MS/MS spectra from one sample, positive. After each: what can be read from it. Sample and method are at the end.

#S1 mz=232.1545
    (56.0500 : 17) C3H6N+
    (72.0812 : 100) C4H10N+
    (81.0338 : 62) C5H5O+
    (81.0702 : 15) C6H9+
    (84.0446 : 13) C4H6NO+
    (85.0287 : 44) C4H5O2+
    (91.0542 : 18) C7H7+
    (95.0855 : 12) C7H11+
    (105.0701 : 12) C8H9+
    (123.0805 : 12) C8H11O+
    (133.1011 : 13) C10H13+ loss of CH9NO4
    (137.0600 : 27) C8H9O2+ loss of C3H13NO2
    (144.0482 : 36)
    (150.1277 : 12) C10H16N+ loss of CH6O4
    (151.0392 : 18)
    (151.0756 : 42) C9H11O2+ loss of C2H11NO2
    (153.0549 : 12)
    (154.0864 : 13) C8H12NO2+ loss of C3H10O2
    (162.0585 : 19)
    (166.1229 : 13) C10H16NO+ loss of CH6O3
    (172.0968 : 12) C8H14NO3+ loss of C3H8O
    (178.1226 : 22) C11H16NO+ loss of 3 H2O
    (179.0704 : 20)
    (184.1334 : 66) C10H18NO2+ loss of CH4O2
    (196.1334 : 81) C11H18NO2+ loss of 2 H2O
    (197.0813 : 18)
    (214.1441 : 58) C11H20NO3+ loss of H2O
    (232.1548 : 15) C11H22NO4+ (precursor)
Interpretation: Ion formula C11H22NO4+; adduct and structure open. (p = 0.99). RT 1.3 min.

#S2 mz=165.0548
    (56.9653 : 5)
    (57.0341 : 5) C3H5O+
    (67.0547 : 6) C5H7+ loss of C4H2O3
    (76.0219 : 10)
    (81.0701 : 6) C6H9+ loss of C3O3
    (91.0544 : 20) C7H7+ loss of C2H2O3
    (93.0700 : 7) C7H9+ loss of C2O3
    (95.0493 : 13) C6H7O+ loss of C3H2O2
    (96.0446 : 6)
    (105.0335 : 7) C7H5O+ loss of C2H4O2
    (105.0700 : 8)
    (109.0287 : 9) C6H5O2+ loss of C3H4O
    (109.0649 : 9) C7H9O+ loss of C2O2
    (109.1013 : 7)
    (110.0601 : 6)
    (119.0493 : 37) C8H7O+ loss of CH2O2
    (119.0858 : 16)
    (120.0810 : 19)
    (122.0271 : 18)
    (123.0443 : 27) C7H7O2+ loss of C2H2O
    (132.0445 : 14)
    (137.0599 : 73) C8H9O2+ loss of CO
    (137.0962 : 19)
    (141.9787 : 6)
    (142.9673 : 9)
    (147.0443 : 100) C9H7O2+ loss of H2O
    (147.0805 : 8)
    (165.0549 : 51) C9H9O3+ (precursor)
Interpretation: The ion is best explained as C9H9O3+. RT 1.3 min.

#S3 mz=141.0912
    (55.0549 : 6) C4H7+ loss of C4H6O2
    (56.9428 : 6)
    (56.9654 : 12)
    (57.0341 : 7) C3H5O+ loss of C5H8O
    (67.0547 : 25) C5H7+ loss of C3H6O2
    (71.0496 : 21) C4H7O+ loss of C4H6O
    (72.9375 : 18)
    (79.0545 : 10) C6H7+ loss of C2H6O2
    (81.0338 : 7) C5H5O+ loss of C3H8O
    (81.0702 : 63) C6H9+ loss of C2H4O2
    (90.9479 : 16)
    (95.0493 : 11) C6H7O+ loss of C2H6O
    (95.0857 : 100) C7H11+ loss of CH2O2
    (97.0650 : 25) C6H9O+ loss of C2H4O
    (98.0603 : 19)
    (99.0441 : 5) C5H7O2+ loss of C3H6
    (99.0806 : 26) C6H11O+ loss of C2H2O
    (100.0244 : 5)
    (108.0809 : 10)
    (109.0285 : 9)
    (113.0599 : 13) C6H9O2+ loss of C2H4
    (113.9639 : 51)
    (116.9660 : 9)
    (123.0443 : 5)
    (123.0806 : 14) C8H11O+ loss of H2O
    (126.0315 : 7)
    (131.9745 : 28)
    (141.0913 : 14) C8H13O2+ (precursor)
Interpretation: Ion formula C8H13O2+; adduct and structure open. (p = 1.00). RT 1.3 min.

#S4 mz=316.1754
    (60.0813 : 13) C3H10N+
    (81.0701 : 10) C6H9+
    (84.0810 : 3)
    (85.0286 : 100) C4H5O2+
    (85.0650 : 4)
    (86.0319 : 5)
    (102.0914 : 2)
    (109.0650 : 18) C7H9O+
    (111.0444 : 3)
    (127.0755 : 10) C7H11O2+
    (137.0599 : 50) C8H9O2+
    (139.0865 : 3)
    (140.0704 : 8) C7H10NO2+
    (141.0546 : 5) C7H9O3+
    (144.1020 : 6) C7H14NO2+
    (151.0391 : 5) C8H7O3+
    (153.0550 : 2)
    (155.0704 : 30) C8H11O3+
    (159.0656 : 7) C7H11O4+
    (173.0813 : 15) C8H13O4+
    (176.0921 : 7) C7H14NO4+
    (211.0970 : 3)
    (216.1235 : 32) C10H18NO4+
    (236.0237 : 2)
    (239.0920 : 10) C12H15O5+ loss of C3H11NO
    (257.1021 : 15) C12H17O6+ loss of C3H9N
    (298.1085 : 2)
    (316.1760 : 82) C15H26NO6+ (precursor)
Interpretation: [M+H]+ of CAR 8:2;O2, C15H25NO6 (rule-based lipid annotation). Only the carbons, unsaturation and extra oxygens of the chain are known. RT 1.3 min.

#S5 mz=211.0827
    (81.0337 : 2) C5H5O+
    (81.0701 : 2) C6H9+
    (96.0445 : 3) C5H6NO+
    (105.0337 : 3)
    (108.0445 : 2) C6H6NO+
    (109.0649 : 2)
    (126.0663 : 13) C5H8N3O+ loss of C3H3NO2
    (133.1010 : 2)
    (135.0441 : 5)
    (136.0392 : 2) C7H6NO2+ loss of CH5N3O
    (137.0599 : 3)
    (147.0918 : 2)
    (147.1172 : 2)
    (151.0757 : 3)
    (154.0613 : 29) C6H8N3O2+ loss of C2H3NO
    (165.0552 : 2)
    (165.0908 : 2)
    (165.1026 : 3)
    (166.0861 : 2)
    (180.0642 : 2)
    (182.0809 : 2)
    (192.1015 : 2)
    (193.0502 : 2)
    (193.0845 : 2)
    (193.1001 : 4)
    (194.0805 : 2)
    (196.0595 : 3) C7H8N4O3+•
    (211.0827 : 100) C8H11N4O3+ (precursor)
Interpretation: Ion C8H11N4O3+, likely [M+H]+ of C8H10N4O3; structure open. (p = 0.98). RT 1.3 min.
Ranked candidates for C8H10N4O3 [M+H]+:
- 0.10 1,3,7-trimethyluric acid, Cn1c(=O)c2c(nc(O)n2C)n(C)c1=O
- 0.06 1,7,9-trimethyl-3H-purine-2,6,8-trione, Cn1c(=O)[nH]c2c(c1=O)n(C)c(=O)n2C
- 0.05 1,3,9-trimethyluric acid, Cn1c(=O)c2[nH]c(=O)n(C)c2n(C)c1=O
- 0.79 something else

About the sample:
Organism or sample type: Homo sapiens
Mass spectrometer: Q Exactive
Preparation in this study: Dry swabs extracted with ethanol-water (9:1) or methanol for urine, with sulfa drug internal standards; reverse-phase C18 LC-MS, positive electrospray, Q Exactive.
Method: C18 positive ESI, Q Exactive
Clinical group: healthy
Extract: methanol
Material: urine
Dataset: Amerindians UrbanizationGradient
Tags: feces, urine, skin, urban
